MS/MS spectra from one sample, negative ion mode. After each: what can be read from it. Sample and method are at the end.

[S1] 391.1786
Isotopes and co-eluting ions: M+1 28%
391.179 : 100% = C18H31O7S- (precursor)
96.960 : 39% = HO4S-
309.206 : 38% = C18H29O4- loss of H2O3S
80.965 : 20% = HO3S-
311.223 : 12% = C18H31O4- loss of SO3
255.232 : 5% = C16H31O2- loss of C2O5S
291.196 : 5% = C18H27O3- loss of H4O4S
293.212 : 4% = C18H29O3- loss of H2O4S
79.957 : 2%
211.133 : 2% = C12H19O3- loss of C6H12O4S
ID: Ion formula C18H31O7S-; adduct and structure open. Retention 287 s. CE 30.

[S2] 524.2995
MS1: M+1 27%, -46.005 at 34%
152.996 : 100% = C3H6O5P-
437.266 : 47% = C21H42O7P- loss of C3H5NO2
96.960 : 45%
116.928 : 25%
78.959 : 13% = O3P-
524.307 : 9%
171.006 : 4% = C3H8O6P-
ID: Ion formula C24H47NO9P-; adduct and structure open. Class: Glycerophospholipids. Retention 287 s. CE 30.

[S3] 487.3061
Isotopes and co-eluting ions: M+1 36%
487.308 : 100% = C29H43O6- (precursor)
425.305 : 6% = C28H41O3- loss of CH2O3
443.317 : 6% = C28H43O4- loss of CO2
269.027 : 1%
60.993 : 1% = CHO3-
298.249 : 1%
297.243 : 1% = C18H33O3- loss of C11H10O3
ID: Ion C29H43O6-, likely [M-H]- of C29H44O6; structure open. Retention 288 s. CE 30.

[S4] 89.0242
89.024 : 100% = C3H5O3- (precursor)
43.019 : 15% = C2H3O- loss of CH2O2
59.014 : 4% = C2H3O2- loss of CH2O
41.003 : 2% = C2HO- loss of CH4O2
71.014 : 1% = C3H3O2- loss of H2O
ID: Ion formula C3H5O3-; adduct and structure open. Retention 289 s. CE 30.

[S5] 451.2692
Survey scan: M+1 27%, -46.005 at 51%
405.263 : 100% = C24H37O5- loss of CH2O2
406.267 : 4%
ID: Ion formula C25H39O7-; adduct and structure open. Class: Steroids and steroid derivatives. Retention 289 s. CE 30.

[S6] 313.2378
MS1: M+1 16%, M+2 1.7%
313.237 : 100% = C18H33O4- (precursor)
183.139 : 9% = C11H19O2- loss of C7H14O2
295.227 : 4% = C18H31O3- loss of H2O
129.092 : 1% = C7H13O2- loss of C11H20O2
ID: Ion formula C18H33O4-; adduct and structure open. Class: Fatty Acyls. Possibly formed in the source. Retention 290 s. CE 30.

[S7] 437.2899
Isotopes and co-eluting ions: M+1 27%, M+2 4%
391.284 : 100% = C24H39O4- loss of CH2O2
ID: Ion formula C25H41O6-; adduct and structure open. Class: Steroids and steroid derivatives. Retention 290 s. CE 30.

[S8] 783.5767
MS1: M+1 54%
391.284 : 100% = C24H39O4-
392.288 : 6%
ID: Ion formula C48H79O8-; adduct and structure open. Class: Steroids and steroid derivatives. Retention 291 s. CE 30.

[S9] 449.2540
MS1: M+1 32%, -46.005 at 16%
403.248 : 100% = C24H35O5- loss of CH2O2
ID: Ion formula C25H37O7-; adduct and structure open. Class: Steroids and steroid derivatives. Retention 291 s. CE 30.

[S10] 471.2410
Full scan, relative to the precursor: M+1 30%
471.240 : 100% = C24H39O7S- (precursor)
96.960 : 1% = HO4S-
61.988 : 1%
ID: Ion formula C24H39O7S-; adduct and structure open. Class: Steroids and steroid derivatives. Retention 292 s. CE 30.

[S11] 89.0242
89.024 : 100% = C3H5O3- (precursor)
43.019 : 12% = C2H3O- loss of CH2O2
59.014 : 4% = C2H3O2- loss of CH2O
41.003 : 2% = C2HO- loss of CH4O2
71.014 : 1% = C3H3O2- loss of H2O
87.009 : 1%
ID: Ion formula C3H5O3-; adduct and structure open. Retention 293 s. CE 30.

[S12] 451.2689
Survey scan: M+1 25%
405.263 : 100% = C24H37O5- loss of CH2O2
423.274 : 8% = C24H39O6- loss of CO
ID: Ion formula C25H39O7-; adduct and structure open. Class: Steroids and steroid derivatives. Retention 293 s. CE 30.

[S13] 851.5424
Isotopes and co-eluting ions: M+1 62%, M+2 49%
407.279 : 100% = C24H39O5-
408.283 : 56% = C31H36-•
443.257 : 36% = C24H40ClO5-
444.260 : 29%
445.254 : 8% = C33H33O-
ID: Ion formula C48H80ClO10-; adduct and structure open. Another ion of the same compound would help confirm this. Retention 295 s. CE 30.

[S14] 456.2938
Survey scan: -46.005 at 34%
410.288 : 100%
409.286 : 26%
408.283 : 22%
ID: Unassigned. Retention 295 s. CE 30.

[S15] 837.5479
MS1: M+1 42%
837.546 : 100% = C48H78NaO10- (precursor)
407.279 : 9% = C24H39O5-
93.063 : 4%
429.261 : 3% = C24H38NaO5-
93.055 : 1% = C3H9O3-
ID: Ion formula C48H78NaO10-; adduct and structure open. Another ion of the same compound would help confirm this. Retention 296 s. CE 30.

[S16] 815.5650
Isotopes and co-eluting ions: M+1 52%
407.279 : 100% = C24H39O5-
ID: Ion formula C48H79O10-; adduct and structure open. Class: Steroids and steroid derivatives. Retention 298 s. CE 30.

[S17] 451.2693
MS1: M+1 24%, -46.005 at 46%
405.263 : 100% = C24H37O5- loss of CH2O2
406.267 : 5%
423.274 : 4% = C24H39O6- loss of CO
ID: Ion formula C25H39O7-; adduct and structure open. Class: Steroids and steroid derivatives. Retention 298 s. CE 30.

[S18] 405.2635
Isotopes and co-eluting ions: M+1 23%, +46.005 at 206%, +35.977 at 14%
405.263 : 100% = C24H37O5- (precursor)
361.274 : 4% = C23H37O3- loss of CO2
343.263 : 2% = C23H35O2- loss of CH2O3
ID: Ion C24H37O5-, likely [M-H]- of C24H38O5; structure open. Class: Steroids and steroid derivatives. Retention 298 s. CE 30.
Ranked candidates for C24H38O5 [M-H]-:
  3-Dehydrocholic acid, CC(CCC(=O)O)C1CCC2C3C(O)CC4CC(=O)CCC4(C)C3CC(O)C12C, p=9%
  CC12CCC3C(CCC4CC(O)CCC43C)C1CCC2CCC(C(=O)O)C(=O)O, p=5%
  3alpha,12beta-Dihydroxy-11-oxo-5beta-cholan-24-oic Acid, CC(CCC(=O)O)C1CCC2C3CCC4CC(O)CCC4(C)C3C(=O)C(O)C12C, p=5%
  6beta,12alpha-Dihydroxy-3-oxo-5beta-cholan-24-oic Acid, CC(CCC(=O)O)C1CCC2C3CC(O)C4CC(=O)CCC4(C)C3CC(O)C12C, p=4%
  something else, p=77%

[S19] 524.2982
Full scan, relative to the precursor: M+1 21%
152.996 : 100% = C3H6O5P-
437.266 : 46% = C21H42O7P- loss of C3H5NO2
116.928 : 20%
524.305 : 14%
78.959 : 11% = O3P-
96.960 : 7%
171.006 : 5% = C3H8O6P-
ID: C24H48NO9P, seen as [M-H]-: LPS 18:0. Class: lysophosphatidylserine. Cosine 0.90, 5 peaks. Retention 299 s. CE 30.

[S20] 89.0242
89.024 : 100% = C3H5O3- (precursor)
43.019 : 14% = C2H3O- loss of CH2O2
59.014 : 5% = C2H3O2- loss of CH2O
41.003 : 2% = C2HO- loss of CH4O2
71.014 : 2% = C3H3O2- loss of H2O
87.008 : 1%
ID: Ion formula C3H5O3-; adduct and structure open. Retention 299 s. CE 30.

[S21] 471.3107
471.312 : 100% = C29H43O5- (precursor)
397.310 : 24% = C27H41O2- loss of C2H2O3
441.300 : 7% = C28H41O4- loss of CH2O
96.960 : 2%
ID: Ion formula C29H43O5-; adduct and structure open. Retention 300 s. CE 30.

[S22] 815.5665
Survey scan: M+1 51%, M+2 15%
407.278 : 100% = C24H39O5-
408.282 : 5%
ID: Ion formula C48H79O10-; adduct and structure open. Class: Steroids and steroid derivatives. Retention 302 s. CE 30.

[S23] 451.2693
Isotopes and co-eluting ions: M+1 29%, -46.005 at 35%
405.263 : 100% = C24H37O5- loss of CH2O2
423.274 : 11% = C24H39O6- loss of CO
406.266 : 4%
ID: Ion formula C25H39O7-; adduct and structure open. Class: Steroids and steroid derivatives. Retention 302 s. CE 30.

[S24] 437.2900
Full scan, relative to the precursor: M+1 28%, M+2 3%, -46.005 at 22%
391.284 : 100% = C24H39O4- loss of CH2O2
152.995 : 12%
ID: Ion formula C25H41O6-; adduct and structure open. Class: Steroids and steroid derivatives. Retention 303 s. CE 30.

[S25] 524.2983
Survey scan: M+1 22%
152.996 : 100% = C3H6O5P-
437.266 : 43% = C21H42O7P- loss of C3H5NO2
116.928 : 34%
78.959 : 10% = O3P-
524.297 : 10% = C24H47NO9P- (precursor)
171.006 : 5% = C3H8O6P-
ID: Lipid LPS 18:0 (C24H48NO9P, [M-H]-), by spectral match. (lysophosphatidylserine). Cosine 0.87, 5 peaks. Retention 304 s. CE 30.

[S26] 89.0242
89.024 : 100% = C3H5O3- (precursor)
43.019 : 15% = C2H3O- loss of CH2O2
59.014 : 4% = C2H3O2- loss of CH2O
41.003 : 2% = C2HO- loss of CH4O2
71.014 : 1% = C3H3O2- loss of H2O
87.008 : 1%
ID: Ion formula C3H5O3-; adduct and structure open. Retention 304 s. CE 30.

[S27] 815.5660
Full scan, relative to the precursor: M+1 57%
407.279 : 100% = C24H39O5-
ID: Ion formula C48H79O10-; adduct and structure open. Class: Steroids and steroid derivatives. Retention 306 s. CE 30.

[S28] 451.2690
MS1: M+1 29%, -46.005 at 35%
405.263 : 100% = C24H37O5- loss of CH2O2
423.274 : 10% = C24H39O6- loss of CO
406.267 : 4%
ID: Ion formula C25H39O7-; adduct and structure open. Class: Steroids and steroid derivatives. Retention 307 s. CE 30.

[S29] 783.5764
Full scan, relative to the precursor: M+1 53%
391.284 : 100% = C24H39O4-
392.287 : 5%
ID: Ion formula C48H79O8-; adduct and structure open. Class: Steroids and steroid derivatives. Retention 308 s. CE 30.

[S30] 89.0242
89.024 : 100% = C3H5O3- (precursor)
43.019 : 14% = C2H3O- loss of CH2O2
59.014 : 3% = C2H3O2- loss of CH2O
41.003 : 2% = C2HO- loss of CH4O2
71.014 : 1% = C3H3O2- loss of H2O
ID: Ion formula C3H5O3-; adduct and structure open. Possibly formed in the source. Retention 308 s. CE 30.

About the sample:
Source: Mus musculus
Instrument: Thermo Orbitrap Exploris 120
Extract: 80% methanol-water
Strain: C57BL/6J
Dose: 0 mg/kg
Treatment: saline control (gavage)
Material: ileal contents
Time: 8 weeks
Study: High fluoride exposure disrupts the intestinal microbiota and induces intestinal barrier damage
